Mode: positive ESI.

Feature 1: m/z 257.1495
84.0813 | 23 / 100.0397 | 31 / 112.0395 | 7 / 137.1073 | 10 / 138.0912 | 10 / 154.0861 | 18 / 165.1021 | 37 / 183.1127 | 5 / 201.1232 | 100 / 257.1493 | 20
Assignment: C12H21N2O4+; most likely C12H20N2O4 as [M+H]+. No structure assigned. RT = 3.5 min.
Candidates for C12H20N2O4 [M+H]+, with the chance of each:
  CCC(=O)N(O)CCCCCN1C(=O)CCC1=O (in silico), p=0.14
  not listed, p=0.86
Peaks:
  84.0813: C5H10N+
  100.0397: C4H6NO2+
  112.0395: C5H6NO2+
  137.1073: C8H13N2+
  138.0912: C8H12NO+
  154.0861: C8H12NO2+
  165.1021: C9H13N2O+ (C3H8O3 lost)
  183.1127: C9H15N2O2+ (C3H6O2 lost)
  201.1232: C9H17N2O3+ (C3H4O lost)
  257.1493: C12H21N2O4+ precursor

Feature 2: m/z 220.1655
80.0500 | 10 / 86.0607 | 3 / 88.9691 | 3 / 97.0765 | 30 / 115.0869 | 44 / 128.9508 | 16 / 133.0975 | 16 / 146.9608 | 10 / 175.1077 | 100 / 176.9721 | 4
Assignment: Composition C9H22N3O3+; not identified further. RT = 2.8 min.
Peaks:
  80.0500: C5H6N+
  97.0765: C5H9N2+
  115.0869: C5H11N2O+
  133.0975: C5H13N2O2+ (C4H9NO lost)
  175.1077: C7H15N2O3+ (C2H7N lost)

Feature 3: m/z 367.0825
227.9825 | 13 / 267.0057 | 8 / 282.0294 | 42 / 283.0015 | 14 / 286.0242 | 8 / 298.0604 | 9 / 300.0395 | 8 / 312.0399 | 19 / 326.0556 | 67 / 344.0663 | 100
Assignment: Unknown. RT = 2.9 min

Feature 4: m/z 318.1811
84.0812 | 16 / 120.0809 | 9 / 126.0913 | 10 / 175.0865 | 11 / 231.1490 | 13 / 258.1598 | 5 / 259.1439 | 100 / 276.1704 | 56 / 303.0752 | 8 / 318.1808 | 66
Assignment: C17H24N3O3+; most likely C17H23N3O3 as [M+H]+. No structure assigned. Class: Carboxylic acids and derivatives. RT = 3.3 min.
Candidates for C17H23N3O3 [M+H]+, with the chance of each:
  CC(=O)NCCCCC1NC(=O)C(Cc2ccccc2)NC1=O (in silico), p=0.17
  not listed, p=0.83
Peaks:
  84.0812: C5H10N+
  120.0809: C8H10N+
  126.0913: C7H12NO+
  175.0865: C10H11N2O+
  231.1490: C14H19N2O+ (C3H5NO2 lost)
  258.1598: C15H20N3O+ (C2H4O2 lost)
  259.1439: C15H19N2O2+ (C2H5NO lost)
  276.1704: C15H22N3O2+ (C2H2O lost)
  318.1808: C17H24N3O3+ precursor

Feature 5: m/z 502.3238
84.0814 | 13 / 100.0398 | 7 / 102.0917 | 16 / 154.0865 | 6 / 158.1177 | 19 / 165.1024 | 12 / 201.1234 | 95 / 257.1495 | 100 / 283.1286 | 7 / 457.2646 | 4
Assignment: C23H44N5O7+; most likely C23H43N5O7 as [M+H]+. No structure assigned. Class: Fatty Acyls. RT = 3.9 min.
Peaks:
  84.0814: C5H10N+
  100.0398: C4H6NO2+
  102.0917: C5H12NO+
  154.0865: C8H12NO2+
  158.1177: C8H16NO2+
  165.1024: C9H13N2O+
  201.1234: C9H17N2O3+
  257.1495: C12H21N2O4+
  283.1286: C13H19N2O5+
  457.2646: C21H37N4O7+ (C2H7N lost)

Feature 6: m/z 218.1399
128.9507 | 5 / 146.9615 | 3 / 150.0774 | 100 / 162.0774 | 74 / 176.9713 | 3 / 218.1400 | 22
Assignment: Composition C11H16N5+; not identified further. RT = 3.4 min.
Peaks:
  150.0774: C6H8N5+ (C5H8 lost)
  162.0774: C7H8N5+ (C4H8 lost)
  218.1400: C11H16N5+ precursor

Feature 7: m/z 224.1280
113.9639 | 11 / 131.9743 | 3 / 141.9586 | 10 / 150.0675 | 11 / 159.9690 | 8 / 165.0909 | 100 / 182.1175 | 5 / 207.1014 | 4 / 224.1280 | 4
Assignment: Level 3: C12H17NO3 | [M+H]+ | N-acetyl homoveratrylamine or isomer | O(C)c1cc(CCNC(C)=O)ccc1OC. Belongs to Carboxylic acids and derivatives. RT = 3.8 min.
Peaks:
  150.0675: C9H10O2+•
  165.0909: C10H13O2+ (C2H5NO lost)
  182.1175: C10H16NO2+ (C2H2O lost)
  207.1014: C12H15O3+ (NH3 lost)
  224.1280: C12H18NO3+ precursor

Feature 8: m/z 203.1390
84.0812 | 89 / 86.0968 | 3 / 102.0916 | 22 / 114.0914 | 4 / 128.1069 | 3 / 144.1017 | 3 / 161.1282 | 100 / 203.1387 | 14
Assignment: Composition C9H19N2O3+; not identified further. Class: Carboxylic acids and derivatives. RT = 2.3 min.
Peaks:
  84.0812: C5H10N+
  102.0916: C5H12NO+
  114.0914: C6H12NO+ (C3H7NO2 lost)
  161.1282: C7H17N2O2+ (C2H2O lost)
  203.1387: C9H19N2O3+ precursor

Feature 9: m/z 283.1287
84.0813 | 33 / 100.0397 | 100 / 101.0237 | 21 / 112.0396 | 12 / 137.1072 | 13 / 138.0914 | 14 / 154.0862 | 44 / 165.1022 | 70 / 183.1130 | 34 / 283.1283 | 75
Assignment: Composition C13H19N2O5+; not identified further. RT = 4.4 min.
Peaks:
  84.0813: C5H10N+
  100.0397: C4H6NO2+
  101.0237: C4H5O3+
  112.0396: C5H6NO2+
  137.1072: C8H13N2+
  138.0914: C8H12NO+
  154.0862: C8H12NO2+
  165.1022: C9H13N2O+
  183.1130: C9H15N2O2+
  283.1283: C13H19N2O5+ precursor

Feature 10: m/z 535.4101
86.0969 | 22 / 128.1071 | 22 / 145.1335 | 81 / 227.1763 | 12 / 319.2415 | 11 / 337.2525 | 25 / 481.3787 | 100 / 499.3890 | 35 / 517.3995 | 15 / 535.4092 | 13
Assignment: Composition C31H55N2O5+; not identified further. Class: Steroids and steroid derivatives. RT = 5.6 min.
Peaks:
  86.0969: C5H12N+
  128.1071: C7H14NO+
  145.1335: C7H17N2O+
  227.1763: C12H23N2O2+
  481.3787: C31H49N2O2+ (3 H2O lost)
  499.3890: C31H51N2O3+ (2 H2O lost)
  517.3995: C31H53N2O4+ (H2O lost)
  535.4092: C31H55N2O5+ precursor

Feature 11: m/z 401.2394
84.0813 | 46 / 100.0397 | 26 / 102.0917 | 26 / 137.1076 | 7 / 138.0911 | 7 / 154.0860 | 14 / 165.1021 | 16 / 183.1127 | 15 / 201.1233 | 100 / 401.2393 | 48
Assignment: C18H32N4O6, [M+H]+: Bisucaberin or an isomer (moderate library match). O=C1CCC(=O)N(O)CCCCCNC(=O)CCC(=O)N(O)CCCCCN1. Class: Phenylpropanoids and polyketides > Macrolactams. RT = 3.3 min.
Peaks:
  84.0813: C5H10N+
  100.0397: C4H6NO2+
  102.0917: C5H12NO+
  137.1076: C8H13N2+
  138.0911: C8H12NO+
  154.0860: C8H12NO2+
  165.1021: C9H13N2O+
  183.1127: C9H15N2O2+
  201.1233: C9H17N2O3+
  401.2393: C18H33N4O6+ precursor

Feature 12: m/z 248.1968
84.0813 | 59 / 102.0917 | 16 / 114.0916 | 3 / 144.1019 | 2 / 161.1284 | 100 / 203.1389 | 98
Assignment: Composition C11H26N3O3+; not identified further. RT = 2.2 min.
Peaks:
  84.0813: C5H10N+
  102.0917: C5H12NO+
  161.1284: C7H17N2O2+ (C4H9NO lost)
  203.1389: C9H19N2O3+ (C2H7N lost)

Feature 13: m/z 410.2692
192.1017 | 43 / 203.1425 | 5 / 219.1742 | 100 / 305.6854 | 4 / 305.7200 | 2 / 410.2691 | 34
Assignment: Best ion formula, uncertain: C26H36NO3+. RT = 5.2 min.
Peaks:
  192.1017: C11H14NO2+
  203.1425: C14H19O+
  219.1742: C15H23O+
  410.2691: C26H36NO3+ precursor

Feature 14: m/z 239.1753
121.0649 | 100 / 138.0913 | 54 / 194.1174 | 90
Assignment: C13H23N2O2+; most likely C13H19NO2 as [M+NH4]+. No structure assigned. Class: Phenols. RT = 3.4 min.
Candidates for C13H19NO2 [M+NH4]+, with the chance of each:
  CCC(C)C(=O)NCCc1ccc(O)cc1, p=0.13
  C5:0 Tyramine, CCCCC(=O)NCCc1ccc(O)cc1, p=0.08
  N-[2-(4-hydroxyphenyl)ethyl]-3-methylbutanamide, CC(C)CC(=O)NCCc1ccc(O)cc1, p=0.06
  not listed, p=0.73
Peaks:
  121.0649: C8H9O+
  138.0913: C8H12NO+
  194.1174: C11H16NO2+ (C2H7N lost)

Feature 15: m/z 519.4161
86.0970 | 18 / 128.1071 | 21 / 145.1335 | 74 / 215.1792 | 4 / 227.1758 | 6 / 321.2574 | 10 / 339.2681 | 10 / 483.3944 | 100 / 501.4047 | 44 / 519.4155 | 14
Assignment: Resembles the [M+H]+ spectrum of a known compound (CC(CCC(=O)N1CCNCC1)C1CCC2C3CCC4CC(O)CCC4(C)C3CC(O)C12C, m/z 461.3738); the precursor differs by +C3H6O. (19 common, 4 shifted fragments) Likely C31H54N2O4, observed as [M+H]+. The scaffold is a hypothesis. RT = 6.2 min.
Peaks:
  145.1335: C7H17N2O+
  215.1792: C16H23+
  227.1758: C12H23N2O2+
  483.3944: C31H51N2O2+ (2 H2O lost)
  501.4047: C31H53N2O3+ (H2O lost)
  519.4155: C31H55N2O4+ precursor

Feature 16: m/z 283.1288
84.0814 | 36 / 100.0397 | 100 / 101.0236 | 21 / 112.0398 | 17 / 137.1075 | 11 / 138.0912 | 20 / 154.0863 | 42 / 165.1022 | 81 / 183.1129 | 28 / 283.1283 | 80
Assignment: Composition C13H19N2O5+; not identified further. RT = 3.9 min.
Peaks:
  84.0814: C5H10N+
  100.0397: C4H6NO2+
  101.0236: C4H5O3+
  112.0398: C5H6NO2+
  137.1075: C8H13N2+
  138.0912: C8H12NO+
  154.0863: C8H12NO2+
  165.1022: C9H13N2O+
  183.1129: C9H15N2O2+
  283.1283: C13H19N2O5+ precursor

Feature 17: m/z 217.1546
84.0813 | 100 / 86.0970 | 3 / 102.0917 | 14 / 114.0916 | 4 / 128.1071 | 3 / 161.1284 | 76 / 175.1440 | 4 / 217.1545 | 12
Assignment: C10H21N2O3+; most likely C10H20N2O3 as [M+H]+. No structure assigned. Class: Carboxylic acids and derivatives. RT = 2.9 min.
Candidates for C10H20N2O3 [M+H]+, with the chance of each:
  CCC(=O)N(O)CCCCCNC(C)=O (in silico), p=0.15
  not listed, p=0.85
Peaks:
  84.0813: C5H10N+
  102.0917: C5H12NO+
  114.0916: C6H12NO+
  161.1284: C7H17N2O2+ (C3H4O lost)
  175.1440: C8H19N2O2+ (C2H2O lost)
  217.1545: C10H21N2O3+ precursor

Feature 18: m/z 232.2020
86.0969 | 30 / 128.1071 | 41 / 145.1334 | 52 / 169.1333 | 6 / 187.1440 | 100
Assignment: C11H26N3O2+; most likely C11H22N2O2 as [M+NH4]+. No structure assigned. Class: Carboxylic acids and derivatives. RT = 1.7 min.
Peaks:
  86.0969: C5H12N+
  128.1071: C7H14NO+
  145.1334: C7H17N2O+ (C4H9NO lost)
  169.1333: C9H17N2O+ (C2H9NO lost)
  187.1440: C9H19N2O2+ (C2H7N lost)

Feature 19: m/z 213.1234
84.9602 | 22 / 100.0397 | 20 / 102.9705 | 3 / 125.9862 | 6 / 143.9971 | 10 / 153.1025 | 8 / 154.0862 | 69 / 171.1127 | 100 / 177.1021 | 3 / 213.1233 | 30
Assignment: C10H17N2O3+; most likely C10H16N2O3 as [M+H]+. No structure assigned. Class: Carboxylic acids and derivatives. RT = 1.9 min.
Candidates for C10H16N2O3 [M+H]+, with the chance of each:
  CC(=O)NCCCCN1C(=O)CCC1=O (in silico), p=0.15
  not listed, p=0.85
Peaks:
  100.0397: C4H6NO2+
  153.1025: C8H13N2O+ (C2H4O2 lost)
  154.0862: C8H12NO2+ (C2H5NO lost)
  171.1127: C8H15N2O2+ (C2H2O lost)
  213.1233: C10H17N2O3+ precursor

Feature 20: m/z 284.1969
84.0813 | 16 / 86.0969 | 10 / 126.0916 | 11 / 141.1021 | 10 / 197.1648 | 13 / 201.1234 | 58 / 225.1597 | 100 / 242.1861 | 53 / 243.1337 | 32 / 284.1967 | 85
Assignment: Composition C14H26N3O3+; not identified further. RT = 3.2 min.
Candidates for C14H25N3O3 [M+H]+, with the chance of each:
  CC(=O)NCCCCC1NC(=O)C(CC(C)C)NC1=O (in silico), p=0.13
  not listed, p=0.87
Peaks:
  84.0813: C5H10N+
  86.0969: C5H12N+
  126.0916: C7H12NO+
  141.1021: C7H13N2O+
  197.1648: C11H21N2O+ (C3H5NO2 lost)
  201.1234: C9H17N2O3+ (C5H9N lost)
  225.1597: C12H21N2O2+ (C2H5NO lost)
  242.1861: C12H24N3O2+ (C2H2O lost)
  284.1967: C14H26N3O3+ precursor

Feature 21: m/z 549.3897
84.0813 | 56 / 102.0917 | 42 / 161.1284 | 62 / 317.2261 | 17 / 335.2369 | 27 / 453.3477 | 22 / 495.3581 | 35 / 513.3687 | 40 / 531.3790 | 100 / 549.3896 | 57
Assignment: C31H53N2O6+; most likely C31H52N2O6 as [M+H]+. No structure assigned. Class: Steroids and steroid derivatives. RT = 5.4 min.
Candidates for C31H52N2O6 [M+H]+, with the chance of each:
  CC(=O)N(O)CCCCCNC(=O)CCC(C)C1CCC2C3C(=O)CC4CC(O)CCC4(C)C3CC(O)C12C (in silico), p=0.21
  not listed, p=0.79
Peaks:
  84.0813: C5H10N+
  102.0917: C5H12NO+
  161.1284: C7H17N2O2+
  453.3477: C29H45N2O2+ (C2H8O4 lost)
  495.3581: C31H47N2O3+ (3 H2O lost)
  513.3687: C31H49N2O4+ (2 H2O lost)
  531.3790: C31H51N2O5+ (H2O lost)
  549.3896: C31H53N2O6+ precursor

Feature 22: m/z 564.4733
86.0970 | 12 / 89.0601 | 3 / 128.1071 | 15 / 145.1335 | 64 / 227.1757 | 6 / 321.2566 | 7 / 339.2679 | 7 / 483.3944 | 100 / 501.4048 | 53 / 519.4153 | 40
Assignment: Composition C33H62N3O4+; not identified further. RT = 6.2 min.
Peaks:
  86.0970: C5H12N+
  128.1071: C7H14NO+
  145.1335: C7H17N2O+
  227.1757: C12H23N2O2+
  483.3944: C31H51N2O2+ (C2H11NO2 lost)
  501.4048: C31H53N2O3+ (C2H9NO lost)
  519.4153: C31H55N2O4+ (C2H7N lost)

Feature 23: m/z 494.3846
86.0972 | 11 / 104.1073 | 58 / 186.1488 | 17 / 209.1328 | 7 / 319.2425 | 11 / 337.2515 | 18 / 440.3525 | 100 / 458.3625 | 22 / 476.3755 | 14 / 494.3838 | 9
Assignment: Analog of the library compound (CC(CCC(=O)OC1CCNCC1)C1CCC2C3C(O)CC4CC(O)CCC4(C)C3CC(O)C12C); mass difference +2.0157, +H2. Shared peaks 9, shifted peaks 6. Ion C29H52NO5+, neutral C29H51NO5. Suggests two more hydrogens (a reduced form). Treat the relationship as a lead only. RT = 5.6 min.
Peaks:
  86.0972: C5H12N+
  104.1073: C5H14NO+
  186.1488: C10H20NO2+
  209.1328: C16H17+
  440.3525: C29H46NO2+ (3 H2O lost)
  458.3625: C29H48NO3+ (2 H2O lost)
  476.3755: C29H50NO4+ (H2O lost)
  494.3838: C29H52NO5+ precursor

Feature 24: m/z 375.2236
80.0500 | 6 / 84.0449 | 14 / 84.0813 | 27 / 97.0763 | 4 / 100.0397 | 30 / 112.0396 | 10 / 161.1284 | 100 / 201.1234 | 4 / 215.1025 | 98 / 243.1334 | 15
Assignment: C16H31N4O6+; most likely C16H30N4O6 as [M+H]+. No structure assigned. RT = 3.8 min.
Peaks:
  80.0500: C5H6N+
  84.0449: C4H6NO+
  84.0813: C5H10N+
  97.0763: C5H9N2+
  100.0397: C4H6NO2+
  112.0396: C5H6NO2+
  161.1284: C7H17N2O2+
  215.1025: C9H15N2O4+
  243.1334: C11H19N2O4+

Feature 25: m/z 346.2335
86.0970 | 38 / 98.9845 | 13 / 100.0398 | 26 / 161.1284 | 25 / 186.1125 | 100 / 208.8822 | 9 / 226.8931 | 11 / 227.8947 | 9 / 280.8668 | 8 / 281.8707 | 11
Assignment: C16H32N3O5+; most likely C16H31N3O5 as [M+H]+. No structure assigned. RT = 3.2 min.
Peaks:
  86.0970: C5H12N+
  100.0398: C4H6NO2+
  161.1284: C7H17N2O2+
  186.1125: C9H16NO3+

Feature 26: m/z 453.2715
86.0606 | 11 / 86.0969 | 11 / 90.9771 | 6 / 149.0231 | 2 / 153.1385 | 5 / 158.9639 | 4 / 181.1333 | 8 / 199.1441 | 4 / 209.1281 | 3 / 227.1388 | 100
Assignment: Composition C22H37N4O6+; not identified further. Class: Carboxylic acids and derivatives. RT = 2.8 min.
Peaks:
  86.0606: C4H8NO+
  86.0969: C5H12N+
  153.1385: C9H17N2+
  181.1333: C10H17N2O+
  199.1441: C10H19N2O2+
  227.1388: C11H19N2O3+

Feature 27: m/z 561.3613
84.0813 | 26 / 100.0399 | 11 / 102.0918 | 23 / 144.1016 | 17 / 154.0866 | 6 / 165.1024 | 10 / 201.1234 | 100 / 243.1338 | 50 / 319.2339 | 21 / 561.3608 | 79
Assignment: Neutral formula C25H48N6O8 ([M+H]+); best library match deferoxamine, SMILES CC(=O)N(O)CCCCCNC(=O)CCC(=O)N(O)CCCCCNC(=O)CCC(=O)N(O)CCCCCN. Compound class: Carboxylic acids and derivatives. RT = 3.0 min.
Peaks:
  84.0813: C5H10N+
  100.0399: C4H6NO2+
  102.0918: C5H12NO+
  144.1016: C7H14NO2+
  154.0866: C8H12NO2+
  165.1024: C9H13N2O+
  201.1234: C9H17N2O3+
  243.1338: C11H19N2O4+
  319.2339: C14H31N4O4+
  561.3608: C25H49N6O8+ precursor

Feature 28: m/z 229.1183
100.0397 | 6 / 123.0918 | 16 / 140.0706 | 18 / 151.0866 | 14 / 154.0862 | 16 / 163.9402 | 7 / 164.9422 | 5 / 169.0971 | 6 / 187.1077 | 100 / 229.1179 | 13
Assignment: Composition C10H17N2O4+; not identified further. RT = 2.5 min.
Peaks:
  100.0397: C4H6NO2+
  123.0918: C7H11N2+
  140.0706: C7H10NO2+ (C3H7NO2 lost)
  151.0866: C8H11N2O+ (C2H6O3 lost)
  154.0862: C8H12NO2+ (C2H5NO2 lost)
  169.0971: C8H13N2O2+ (C2H4O2 lost)
  187.1077: C8H15N2O3+ (C2H2O lost)
  229.1179: C10H17N2O4+ precursor

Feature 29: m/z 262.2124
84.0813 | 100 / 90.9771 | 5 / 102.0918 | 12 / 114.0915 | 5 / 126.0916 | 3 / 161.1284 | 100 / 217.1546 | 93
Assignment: Composition C12H28N3O3+; not identified further. RT = 2.9 min.
Peaks:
  84.0813: C5H10N+
  102.0918: C5H12NO+
  114.0915: C6H12NO+
  161.1284: C7H17N2O2+
  217.1546: C10H21N2O3+ (C2H7N lost)

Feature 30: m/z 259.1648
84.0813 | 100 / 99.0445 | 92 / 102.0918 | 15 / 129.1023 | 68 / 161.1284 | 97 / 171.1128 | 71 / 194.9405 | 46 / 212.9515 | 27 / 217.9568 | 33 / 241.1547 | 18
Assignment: C12H23N2O4+; most likely C12H22N2O4 as [M+H]+. No structure assigned. RT = 3.0 min.
Candidates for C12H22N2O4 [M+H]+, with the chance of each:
  N-[5-[acetyl(hydroxy)amino]pentyl]-4-oxopentanamide, CC(=O)CCC(=O)NCCCCCN(O)C(C)=O, p=0.45
  CC(=O)CCC(=O)N(O)CCCCCNC(C)=O (in silico), p=0.03
  not listed, p=0.52
Peaks:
  84.0813: C5H10N+
  99.0445: C5H7O2+
  102.0918: C5H12NO+
  129.1023: C6H13N2O+
  161.1284: C7H17N2O2+ (C5H6O2 lost)
  171.1128: C8H15N2O2+ (C4H8O2 lost)
  241.1547: C12H21N2O3+ (H2O lost)

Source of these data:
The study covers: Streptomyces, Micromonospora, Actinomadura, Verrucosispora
Instrument: Q Exactive
Extract: ethyl acetate
Strain: PTE-076
Material: bacterial culture crude extract
Time: 7 days
Medium: medium A1
Method: Q Exactive, C18, positive mode
Title: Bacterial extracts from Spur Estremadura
